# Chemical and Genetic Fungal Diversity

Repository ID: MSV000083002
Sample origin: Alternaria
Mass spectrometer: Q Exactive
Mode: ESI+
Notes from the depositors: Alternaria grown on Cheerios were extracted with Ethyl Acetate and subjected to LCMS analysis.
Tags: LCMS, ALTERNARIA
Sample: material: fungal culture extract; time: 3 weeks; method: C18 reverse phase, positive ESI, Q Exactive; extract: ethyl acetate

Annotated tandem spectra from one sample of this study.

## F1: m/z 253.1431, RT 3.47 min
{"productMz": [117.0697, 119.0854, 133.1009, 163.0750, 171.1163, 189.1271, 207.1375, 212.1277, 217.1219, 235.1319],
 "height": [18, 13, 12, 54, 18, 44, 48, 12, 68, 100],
 "ann": ["C9H9+ loss of C5H12O4", "C9H11+ loss of C5H10O4", "C10H13+ loss of C4H8O4", "C10H11O2+ loss of C4H10O2", "", "C13H17O+ loss of CH2O2 + H2O", "C13H19O2+ loss of CH2O2", "", "C14H17O2+ loss of 2 H2O", "C14H19O3+ loss of H2O"]}
-> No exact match. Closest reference: 9a-hydroxy-3,4a,5-trimethyl-5,6,7,8,8a,9-hexahydro-4H-benzo[f][1]benzofuran-2-one, CC1=C2CC3(C)C(C)CCCC3CC2(O)OC1=O ([M+H]+ 251.1642), shifted by +1.9793 (+O -CH2). So [M+H]+ of C14H20O4. The link is tentative.

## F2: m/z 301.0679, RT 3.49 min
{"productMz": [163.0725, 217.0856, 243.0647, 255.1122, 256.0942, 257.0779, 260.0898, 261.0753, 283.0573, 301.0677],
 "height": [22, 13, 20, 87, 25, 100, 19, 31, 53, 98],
 "ann": ["", "C13H13O3+ loss of CHNaO3", "C14H11O4+ loss of H3NaO2", "", "", "C13H14NaO4+ loss of CO2", "", "C14H13O5+ loss of HNaO", "C14H12NaO5+ loss of H2O", "C14H14NaO6+ (precursor)"]}
-> Likely formula C14H14O6 ([M+Na]+, ion C14H14NaO6+).

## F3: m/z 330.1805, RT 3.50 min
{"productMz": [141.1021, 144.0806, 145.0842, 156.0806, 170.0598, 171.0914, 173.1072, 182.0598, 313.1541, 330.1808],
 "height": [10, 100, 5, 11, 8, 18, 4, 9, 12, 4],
 "ann": ["C7H13N2O+ loss of C11H11NO2", "C10H10N+ loss of C8H14N2O3", "", "C11H10N+ loss of C7H14N2O3", "C11H8NO+ loss of C7H16N2O2", "C11H11N2+ loss of C7H13NO3", "C11H13N2+ loss of C7H11NO3", "C12H8NO+ loss of C6H16N2O2", "C18H21N2O3+ loss of NH3", "C18H24N3O3+ (precursor)"]}
-> Likely formula C18H23N3O3 ([M+H]+, ion C18H24N3O3+).
Possible structures for C18H23N3O3 [M+H]+ (probability): 0.10 CC(C)CC(NC(=O)C1Cc2c([nH]c3ccccc23)CN1)C(=O)O (in silico); 0.03 CCC(C)C(NC(=O)C1Cc2c([nH]c3ccccc23)CN1)C(=O)O (in silico); 0.87 none of these

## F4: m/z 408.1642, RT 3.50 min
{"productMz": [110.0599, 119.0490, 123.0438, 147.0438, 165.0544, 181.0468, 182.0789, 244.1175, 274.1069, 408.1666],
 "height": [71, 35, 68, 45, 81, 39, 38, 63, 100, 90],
 "ann": ["C6H8NO+", "C8H7O+", "C7H7O2+", "C9H7O2+", "C9H9O3+", "", "", "C11H18NO5+ loss of C9H8O3", "C15H16NO4+ loss of C5H10O4", "C20H26NO8+ (precursor)"]}
-> Tentative composition C20H26NO8+.

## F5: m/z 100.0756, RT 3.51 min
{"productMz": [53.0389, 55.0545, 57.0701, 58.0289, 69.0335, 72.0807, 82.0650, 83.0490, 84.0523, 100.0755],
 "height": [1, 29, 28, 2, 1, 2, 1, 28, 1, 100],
 "ann": ["", "C4H7+ loss of CH3NO", "C4H9+ loss of HNCO", "C2H4NO+ loss of C3H6", "C4H5O+ loss of CH5N", "C4H10N+ loss of CO", "", "C5H7O+ loss of NH3", "", "C5H10NO+ (precursor)"]}
-> The ion is C5H10NO+.

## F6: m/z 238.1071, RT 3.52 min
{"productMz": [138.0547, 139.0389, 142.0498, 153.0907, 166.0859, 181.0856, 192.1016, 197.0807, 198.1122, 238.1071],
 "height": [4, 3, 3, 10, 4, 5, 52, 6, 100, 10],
 "ann": ["", "", "", "C9H13O2+ loss of C3H3NO2", "C9H12NO2+ loss of C3H4O2", "C10H13O3+ loss of C2H3NO", "C11H14NO2+ loss of CH2O2", "C10H13O4+ loss of C2H3N", "", "C12H16NO4+ (precursor)"]}
-> Likely formula C12H15NO4 ([M+H]+, ion C12H16NO4+).

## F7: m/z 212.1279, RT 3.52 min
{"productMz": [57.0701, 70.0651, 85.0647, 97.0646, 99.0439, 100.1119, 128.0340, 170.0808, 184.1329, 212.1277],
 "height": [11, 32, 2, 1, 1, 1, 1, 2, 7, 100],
 "ann": ["C4H9+ loss of C7H9NO3", "C4H8N+ loss of C7H10O3", "C5H9O+ loss of C6H9NO2", "C6H9O+ loss of C5H9NO2", "", "", "C5H6NO3+ loss of C6H12", "C8H12NO3+ loss of C3H6", "C10H18NO2+ loss of CO", "C11H18NO3+ (precursor)"]}
-> The ion is C11H18NO3+.

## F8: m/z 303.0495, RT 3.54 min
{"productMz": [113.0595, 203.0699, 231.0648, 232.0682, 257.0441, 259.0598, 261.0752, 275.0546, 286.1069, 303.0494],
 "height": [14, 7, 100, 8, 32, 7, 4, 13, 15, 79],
 "ann": ["", "C12H11O3+ loss of C3O4", "C13H11O4+ loss of C2O3", "", "C14H9O5+ loss of CH2O2", "C14H11O5+ loss of CO2", "", "C14H11O6+ loss of CO", "", "C15H11O7+ (precursor)"]}
-> The ion is C15H11O7+.

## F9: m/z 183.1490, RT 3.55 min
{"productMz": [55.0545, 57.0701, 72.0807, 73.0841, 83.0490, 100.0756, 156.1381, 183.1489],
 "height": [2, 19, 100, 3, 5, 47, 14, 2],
 "ann": ["", "C4H9+ loss of C6H10N2O", "C4H10N+ loss of C6H9NO", "", "C5H7O+ loss of C5H12N2", "C5H10NO+ loss of C5H9N", "C9H18NO+ loss of HCN", "C10H19N2O+ (precursor)"]}
-> The ion is C10H19N2O+.

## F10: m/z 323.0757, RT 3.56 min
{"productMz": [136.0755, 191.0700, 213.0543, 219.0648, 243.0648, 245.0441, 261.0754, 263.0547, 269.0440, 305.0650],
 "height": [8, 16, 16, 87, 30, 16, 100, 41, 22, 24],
 "ann": ["", "C11H11O3+ loss of C4H4O5", "C13H9O3+ loss of C2H6O5", "C12H11O4+ loss of C3H4O4", "C14H11O4+ loss of CH4O4", "C13H9O5+ loss of C2H6O3", "C14H13O5+ loss of CH2O3", "C13H11O6+ loss of C2H4O2", "C15H9O5+ loss of 3 H2O", "C15H13O7+ loss of H2O"]}
-> Likely formula C15H14O8 ([M+H]+, ion C15H15O8+).
Possible structures for C15H14O8 [M+H]+ (probability): 0.32 COc1cc(O)c(C(=O)O)c(C2=CC(=O)OC2(C)CC(=O)O)c1; 0.08 COc1cc(O)c2c(c1)C1(CC(=O)O)OC(=O)CC1(C)OC2=O; 0.06 COc1cc(O)c2c(c1)C(=CC(=O)O)C(C)(CC(=O)O)OC2=O; 0.54 none of these

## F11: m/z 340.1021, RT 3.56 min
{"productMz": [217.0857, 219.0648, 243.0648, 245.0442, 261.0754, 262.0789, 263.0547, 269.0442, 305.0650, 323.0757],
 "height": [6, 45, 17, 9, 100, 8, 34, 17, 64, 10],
 "ann": ["C13H13O3+ loss of C2H5NO5", "C12H11O4+ loss of C3H7NO4", "C14H11O4+ loss of CH7NO4", "C13H9O5+ loss of C2H9NO3", "C14H13O5+ loss of CH5NO3", "", "C13H11O6+ loss of C2H7NO2", "C15H9O5+ loss of H9NO3", "C15H13O7+ loss of H2O + NH3", "C15H15O8+ loss of NH3"]}
-> The ion is C15H18NO8+.

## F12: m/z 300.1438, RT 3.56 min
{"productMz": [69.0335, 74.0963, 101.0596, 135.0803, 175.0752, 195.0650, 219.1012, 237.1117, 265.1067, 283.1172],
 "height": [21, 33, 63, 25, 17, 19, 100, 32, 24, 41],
 "ann": ["C4H5O+", "", "C5H9O2+ loss of C9H13NO4", "C9H11O+ loss of C5H11NO5", "C11H11O2+ loss of C3H11NO4", "C10H11O4+ loss of C4H11NO2", "C13H15O3+ loss of CH7NO3", "C13H17O4+ loss of CH5NO2", "C14H17O5+ loss of H2O + NH3", "C14H19O6+ loss of NH3"]}
-> The ion is C14H22NO6+.

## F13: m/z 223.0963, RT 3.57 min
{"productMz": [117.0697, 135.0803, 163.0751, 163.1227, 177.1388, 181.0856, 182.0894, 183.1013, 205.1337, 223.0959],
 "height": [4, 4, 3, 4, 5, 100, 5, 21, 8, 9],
 "ann": ["C9H9+ loss of C3H6O4", "", "", "", "", "C10H13O3+ loss of C2H2O", "", "", "", "C12H15O4+ (precursor)"]}
-> The ion is C12H15O4+.

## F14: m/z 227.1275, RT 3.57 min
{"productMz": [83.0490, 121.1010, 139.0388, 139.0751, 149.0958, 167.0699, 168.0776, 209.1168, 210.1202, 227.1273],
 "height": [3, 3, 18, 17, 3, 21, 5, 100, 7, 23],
 "ann": ["", "", "C7H7O3+ loss of C5H12O", "C8H11O2+ loss of C4H8O2", "", "C9H11O3+ loss of C3H8O", "", "C12H17O3+ loss of H2O", "", "C12H19O4+ (precursor)"]}
-> Likely formula C12H18O4 ([M+H]+, ion C12H19O4+).
Possible structures for C12H18O4 [M+H]+ (probability): 0.31 Scopupyrone, COc1cc(C(C)CC(C)O)oc(=O)c1C; 0.69 none of these

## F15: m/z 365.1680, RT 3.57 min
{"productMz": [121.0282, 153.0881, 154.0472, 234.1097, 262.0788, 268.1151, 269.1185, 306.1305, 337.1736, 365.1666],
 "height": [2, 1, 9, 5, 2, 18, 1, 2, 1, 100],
 "ann": ["C7H5O2+", "C7H14NaO2+", "C5H9NNaO3+", "C11H17NNaO3+ loss of C5H9NO3", "", "C11H19NNaO5+ loss of C5H7NO", "", "C14H21NNaO5+ loss of C2H5NO", "C15H26N2NaO5+ loss of CO", "C16H26N2NaO6+ (precursor)"]}
-> Likely formula C16H26N2O6 ([M+Na]+, ion C16H26N2NaO6+). Class: Carboxylic acids and derivatives.

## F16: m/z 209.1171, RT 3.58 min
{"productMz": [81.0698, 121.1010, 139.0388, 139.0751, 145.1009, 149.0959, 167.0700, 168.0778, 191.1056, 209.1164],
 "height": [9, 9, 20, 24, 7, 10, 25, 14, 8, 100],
 "ann": ["C6H9+ loss of C6H8O3", "", "C7H7O3+ loss of C5H10", "C8H11O2+ loss of C4H6O", "C11H13+ loss of CH2O2 + H2O", "C10H13O+ loss of C2H4O2", "C9H11O3+ loss of C3H6", "C9H12O3+•", "C12H15O2+ loss of H2O", "C12H17O3+ (precursor)"]}
-> The ion is C12H17O3+.

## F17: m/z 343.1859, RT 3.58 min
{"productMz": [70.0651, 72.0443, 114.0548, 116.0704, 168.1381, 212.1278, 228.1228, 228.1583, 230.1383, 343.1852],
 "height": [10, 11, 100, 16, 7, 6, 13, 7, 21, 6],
 "ann": ["C4H8N+", "C3H6NO+", "C5H8NO2+", "C5H10NO2+", "C10H18NO+ loss of C6H9NO5", "C11H18NO3+ loss of C5H9NO3", "C11H18NO4+ loss of C5H9NO2", "C12H22NO3+ loss of C4H5NO3", "C11H20NO4+ loss of C5H7NO2", "C16H27N2O6+ (precursor)"]}
-> The ion is C16H27N2O6+.

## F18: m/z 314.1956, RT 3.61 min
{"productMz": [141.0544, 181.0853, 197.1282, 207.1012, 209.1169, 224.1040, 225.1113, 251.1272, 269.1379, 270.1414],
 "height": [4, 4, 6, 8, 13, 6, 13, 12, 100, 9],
 "ann": ["C7H9O3+ loss of C9H19NO2", "C10H13O3+ loss of C6H15NO2", "", "", "C12H17O3+ loss of C4H11NO2", "", "C12H17O4+ loss of C4H11NO", "C14H19O4+ loss of C2H9NO", "C14H21O5+ loss of C2H7N", ""]}
-> The ion is C16H28NO5+.

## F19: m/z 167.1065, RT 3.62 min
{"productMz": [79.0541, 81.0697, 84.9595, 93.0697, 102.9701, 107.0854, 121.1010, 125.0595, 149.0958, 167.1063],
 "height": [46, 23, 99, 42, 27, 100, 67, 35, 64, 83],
 "ann": ["C6H7+ loss of C4H8O2", "C6H9+ loss of C4H6O2", "", "C7H9+ loss of C3H6O2", "", "C8H11+ loss of C2H4O2", "", "C7H9O2+ loss of C3H6", "C10H13O+ loss of H2O", "C10H15O2+ (precursor)"]}
-> The ion is C10H15O2+.

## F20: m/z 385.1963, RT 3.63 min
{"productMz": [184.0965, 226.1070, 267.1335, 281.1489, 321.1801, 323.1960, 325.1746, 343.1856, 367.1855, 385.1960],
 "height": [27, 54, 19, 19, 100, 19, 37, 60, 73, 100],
 "ann": ["C9H14NO3+", "C11H16NO4+ loss of C7H13NO3", "C13H19N2O4+ loss of C5H10O3", "C14H21N2O4+ loss of C4H8O3", "C17H25N2O4+ loss of CH2O2 + H2O", "C17H27N2O4+ loss of CH2O3", "C16H25N2O5+ loss of C2H4O2", "C16H27N2O6+ loss of C2H2O", "C18H27N2O6+ loss of H2O", "C18H29N2O7+ (precursor)"]}
-> Likely formula C18H28N2O7 ([M+H]+, ion C18H29N2O7+).

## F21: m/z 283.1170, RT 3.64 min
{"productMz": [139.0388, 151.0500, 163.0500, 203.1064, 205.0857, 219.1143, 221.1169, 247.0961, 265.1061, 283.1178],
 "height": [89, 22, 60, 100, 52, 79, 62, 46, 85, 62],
 "ann": ["C7H7O3+ loss of C7H12O3", "", "", "C13H15O2+ loss of CH4O4", "C12H13O3+ loss of C2H6O3", "", "C13H17O3+ loss of CH2O3", "C14H15O4+ loss of 2 H2O", "C14H17O5+ loss of H2O", "C14H19O6+ (precursor)"]}
-> Formula only (level 4): C14H18O6, [M+H]+.

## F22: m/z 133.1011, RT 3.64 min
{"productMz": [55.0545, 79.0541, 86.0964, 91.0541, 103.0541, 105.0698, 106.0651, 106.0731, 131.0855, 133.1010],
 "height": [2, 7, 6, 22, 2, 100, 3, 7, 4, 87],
 "ann": ["", "C6H7+ loss of C4H6", "", "C7H7+ loss of C3H6", "", "C8H9+ loss of C2H4", "", "", "", "C10H13+ (precursor)"]}
-> The ion is C10H13+.

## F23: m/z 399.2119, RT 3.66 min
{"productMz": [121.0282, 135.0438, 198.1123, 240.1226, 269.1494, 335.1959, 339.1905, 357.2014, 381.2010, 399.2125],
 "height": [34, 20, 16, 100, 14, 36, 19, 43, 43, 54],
 "ann": ["C7H5O2+", "C8H7O2+", "C10H16NO3+", "C12H18NO4+ loss of C7H13NO3", "C13H21N2O4+ loss of C6H10O3", "C18H27N2O4+ loss of CH2O2 + H2O", "C17H27N2O5+ loss of C2H4O2", "C17H29N2O6+ loss of C2H2O", "C19H29N2O6+ loss of H2O", "C19H31N2O7+ (precursor)"]}
-> Likely formula C19H30N2O7 ([M+H]+, ion C19H31N2O7+).

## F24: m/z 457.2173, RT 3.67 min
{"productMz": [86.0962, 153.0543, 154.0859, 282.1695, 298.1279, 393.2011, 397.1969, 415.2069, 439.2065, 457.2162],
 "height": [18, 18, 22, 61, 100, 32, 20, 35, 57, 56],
 "ann": ["C5H12N+", "C8H9O3+", "C8H12NO2+", "C15H24NO4+ loss of C6H9NO5", "C14H20NO6+ loss of C7H13NO3", "C20H29N2O6+ loss of CH2O2 + H2O", "C19H29N2O7+ loss of C2H4O2", "C19H31N2O8+ loss of C2H2O", "C21H31N2O8+ loss of H2O", "C21H33N2O9+ (precursor)"]}
-> Likely formula C21H32N2O9 ([M+H]+, ion C21H33N2O9+).

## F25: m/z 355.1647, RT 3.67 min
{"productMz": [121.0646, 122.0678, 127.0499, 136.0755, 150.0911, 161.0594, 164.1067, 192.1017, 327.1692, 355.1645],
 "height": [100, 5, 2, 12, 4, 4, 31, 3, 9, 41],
 "ann": ["C8H9O+", "", "", "C8H10NO+", "", "C10H9O2+ loss of C10H14N2O2", "C10H14NO+ loss of C10H9NO3", "", "C19H23N2O3+ loss of CO", "C20H23N2O4+ (precursor)"]}
-> Likely formula C20H22N2O4 ([M+H]+, ion C20H23N2O4+).
Possible structures for C20H22N2O4 [M+H]+ (probability): 0.22 COc1ccc(CC2C(=O)NC(Cc3ccc(O)cc3)C(=O)N2C)cc1 (in silico); 0.78 none of these

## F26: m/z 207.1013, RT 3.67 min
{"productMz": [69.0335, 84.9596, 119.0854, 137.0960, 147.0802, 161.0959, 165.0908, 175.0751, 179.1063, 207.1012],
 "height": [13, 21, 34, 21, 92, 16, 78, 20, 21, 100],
 "ann": ["C4H5O+ loss of C8H10O2", "", "C9H11+ loss of C3H4O3", "C9H13O+ loss of C3H2O2", "C10H11O+ loss of C2H4O2", "C11H13O+ loss of CH2O2", "C10H13O2+ loss of C2H2O", "C11H11O2+ loss of CH4O", "C11H15O2+ loss of CO", "C12H15O3+ (precursor)"]}
-> The ion is C12H15O3+.

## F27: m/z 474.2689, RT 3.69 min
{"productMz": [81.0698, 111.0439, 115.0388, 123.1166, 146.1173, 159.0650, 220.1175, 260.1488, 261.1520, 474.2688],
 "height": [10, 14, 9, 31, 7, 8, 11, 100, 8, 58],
 "ann": ["C6H9+", "C6H7O2+", "C5H7O3+", "C9H15+", "C7H16NO2+", "C7H11O4+", "C9H18NO5+", "C12H22NO5+", "", "C23H40NO9+ (precursor)"]}
-> Likely formula C23H39NO9 ([M+H]+, ion C23H40NO9+).
Possible structures for C23H39NO9 [M+H]+ (probability): 0.22 COC(=O)CCC(=O)OCCOCCN1C(C)(C)CC(OC(=O)CCC(=O)OC)CC1(C)C (in silico); 0.78 none of these

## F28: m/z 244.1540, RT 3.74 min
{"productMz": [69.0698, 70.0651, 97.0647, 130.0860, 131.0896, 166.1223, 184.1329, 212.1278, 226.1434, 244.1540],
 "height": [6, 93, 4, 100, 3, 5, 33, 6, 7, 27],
 "ann": ["", "C4H8N+ loss of C8H14O4", "C6H9O+ loss of C6H13NO3", "C6H12NO2+ loss of C6H10O2", "", "C10H16NO+ loss of C2H6O3", "C10H18NO2+ loss of C2H4O2", "C11H18NO3+ loss of CH4O", "C12H20NO3+ loss of H2O", "C12H22NO4+ (precursor)"]}
-> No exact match. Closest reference: 3-hydroxypentanoyl proline, CCC(O)CC(=O)N1CCCC1C(=O)O ([M+H]+ 216.1230), shifted by +28.0313 (+C2H4). Formula C12H21NO4, [M+H]+. Treat the relationship as a lead only.

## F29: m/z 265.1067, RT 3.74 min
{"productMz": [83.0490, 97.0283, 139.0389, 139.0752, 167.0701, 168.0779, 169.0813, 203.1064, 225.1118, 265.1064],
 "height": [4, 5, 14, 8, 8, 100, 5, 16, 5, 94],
 "ann": ["", "C5H5O2+ loss of C9H12O3", "C7H7O3+ loss of C7H10O2", "C8H11O2+ loss of C6H6O3", "C9H11O3+ loss of C5H6O2", "C9H12O3+•", "", "C13H15O2+ loss of CH2O3", "", "C14H17O5+ (precursor)"]}
-> The ion is C14H17O5+.

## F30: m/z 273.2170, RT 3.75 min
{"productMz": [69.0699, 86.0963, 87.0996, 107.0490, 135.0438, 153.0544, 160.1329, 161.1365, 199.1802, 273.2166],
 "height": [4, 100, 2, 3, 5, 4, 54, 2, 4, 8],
 "ann": ["", "C5H12N+ loss of C9H17NO3", "", "", "C8H7O2+ loss of C6H22N2O", "", "C8H18NO2+ loss of C6H11NO", "", "C11H23N2O+ loss of C3H6O2", "C14H29N2O3+ (precursor)"]}
-> Likely formula C14H28N2O3 ([M+H]+, ion C14H29N2O3+). Class: Carboxylic acids and derivatives.

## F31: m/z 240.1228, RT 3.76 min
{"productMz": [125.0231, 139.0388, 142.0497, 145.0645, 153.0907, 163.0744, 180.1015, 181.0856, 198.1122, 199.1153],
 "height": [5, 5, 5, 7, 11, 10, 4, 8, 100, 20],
 "ann": ["C6H5O3+ loss of C6H13NO", "C7H7O3+ loss of C5H11NO", "C6H8NO3+ loss of C6H10O", "C10H9O+ loss of C2H9NO3", "C9H13O2+ loss of C3H5NO2", "C10H11O2+ loss of C2H7NO2", "C10H14NO2+ loss of C2H4O2", "C10H13O3+ loss of C2H5NO", "C10H16NO3+ loss of C2H2O", ""]}
-> Likely formula C12H17NO4 ([M+H]+, ion C12H18NO4+).

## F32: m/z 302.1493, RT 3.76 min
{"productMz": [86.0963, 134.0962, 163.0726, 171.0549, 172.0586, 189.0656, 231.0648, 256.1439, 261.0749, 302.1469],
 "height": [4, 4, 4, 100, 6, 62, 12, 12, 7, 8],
 "ann": ["", "", "", "C10H7N2O+ loss of C6H13NO2", "", "C10H9N2O2+ loss of C6H11NO", "", "C15H18N3O+ loss of CH2O2", "", "C16H20N3O3+ (precursor)"]}
-> Likely formula C16H19N3O3 ([M+H]+, ion C16H20N3O3+).

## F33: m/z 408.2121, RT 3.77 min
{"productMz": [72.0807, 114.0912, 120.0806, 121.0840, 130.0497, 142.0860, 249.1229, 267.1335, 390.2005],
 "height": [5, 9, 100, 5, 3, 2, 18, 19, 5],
 "ann": ["C4H10N+", "C6H12NO+", "C8H10N+", "", "", "", "C13H17N2O3+ loss of C7H13NO3", "C13H19N2O4+ loss of C7H11NO2", "C20H28N3O5+ loss of H2O"]}
-> Likely formula C20H29N3O6 ([M+H]+, ion C20H30N3O6+).
Possible structures for C20H29N3O6 [M+H]+ (probability): 0.15 CC(=O)NC(C(=O)NC(Cc1ccccc1)C(=O)NC(C(=O)O)C(C)O)C(C)C (in silico); 0.85 none of these

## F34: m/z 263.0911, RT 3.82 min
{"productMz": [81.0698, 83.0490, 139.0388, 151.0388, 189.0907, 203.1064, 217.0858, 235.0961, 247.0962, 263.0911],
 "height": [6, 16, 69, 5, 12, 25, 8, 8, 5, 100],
 "ann": ["C6H9+ loss of C8H6O5", "C5H7O+ loss of C9H8O4", "C7H7O3+ loss of C7H8O2", "C8H7O3+ loss of C6H8O2", "C12H13O2+ loss of C2H2O3", "", "C13H13O3+ loss of CH2O2", "C13H15O4+ loss of CO", "", "C14H15O5+ (precursor)"]}
-> The ion is C14H15O5+.

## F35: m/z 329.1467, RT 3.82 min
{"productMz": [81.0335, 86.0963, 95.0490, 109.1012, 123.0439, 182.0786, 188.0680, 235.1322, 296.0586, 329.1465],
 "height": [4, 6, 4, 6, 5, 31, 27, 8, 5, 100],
 "ann": ["C5H5O+", "C5H12N+", "C6H7O+", "C8H13+", "C7H7O2+", "C7H13NNaO3+ loss of C9H9NO", "C9H11NNaO2+ loss of C7H11NO2", "C14H19O3+ loss of C2H3N2NaO", "", "C16H22N2NaO4+ (precursor)"]}
-> Likely formula C16H22N2O4 ([M+Na]+, ion C16H22N2NaO4+).

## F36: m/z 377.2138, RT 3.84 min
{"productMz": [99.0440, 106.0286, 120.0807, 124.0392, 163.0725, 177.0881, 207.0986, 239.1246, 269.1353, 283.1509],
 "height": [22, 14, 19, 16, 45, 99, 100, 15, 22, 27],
 "ann": ["C5H7O2+", "", "", "", "C6H7N6+", "C7H9N6+", "C8H11N6O+ loss of C6H18O5", "", "", "C11H19N6O3+ loss of C3H10O3"]}
-> C14H28N6O6, [M+H]+: COCN(COC)c1nc(N(CO)COC)nc(N(COC)COC)n1 or an isomer (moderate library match).

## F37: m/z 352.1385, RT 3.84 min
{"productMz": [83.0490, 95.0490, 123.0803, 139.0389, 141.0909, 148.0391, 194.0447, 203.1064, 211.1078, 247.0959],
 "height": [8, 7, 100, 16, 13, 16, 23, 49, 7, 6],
 "ann": ["C5H7O+", "C6H7O+", "C8H11O+", "C7H7O3+", "C8H13O2+", "C8H6NO2+", "C9H8NO4+ loss of C8H14O3", "C13H15O2+ loss of C4H7NO5", "", "C14H15O4+ loss of C3H7NO3"]}
-> The ion is C17H22NO7+. Another ion of the same compound would help confirm this.

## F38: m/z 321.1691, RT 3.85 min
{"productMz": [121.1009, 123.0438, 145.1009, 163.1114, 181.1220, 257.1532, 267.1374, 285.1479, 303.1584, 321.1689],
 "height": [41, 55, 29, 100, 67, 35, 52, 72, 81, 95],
 "ann": ["", "C7H7O2+ loss of C11H18O3", "C11H13+ loss of C7H12O5", "C11H15O+ loss of C7H10O4", "C11H17O2+ loss of C7H8O3", "C17H21O2+ loss of CH2O2 + H2O", "C18H19O2+ loss of 3 H2O", "C18H21O3+ loss of 2 H2O", "C18H23O4+ loss of H2O", "C18H25O5+ (precursor)"]}
-> Likely formula C18H24O5 ([M+H]+, ion C18H25O5+).
Possible structures for C18H24O5 [M+H]+ (probability): 0.04 CC12CCC3C(CCC4(O)C(O)C(=O)C=CC34O)C1CCC2=O; 0.03 Tricycloalternarene L, CC(CCC(=O)O)C1=CCC2(C)OC3=C(CC12)C(=O)CCC3O; 0.03 Tricycloalternarene a, CC(CCC(=O)O)C1=CCC2(C)OC3=C(CC12)C(=O)C(O)CC3; 0.90 none of these
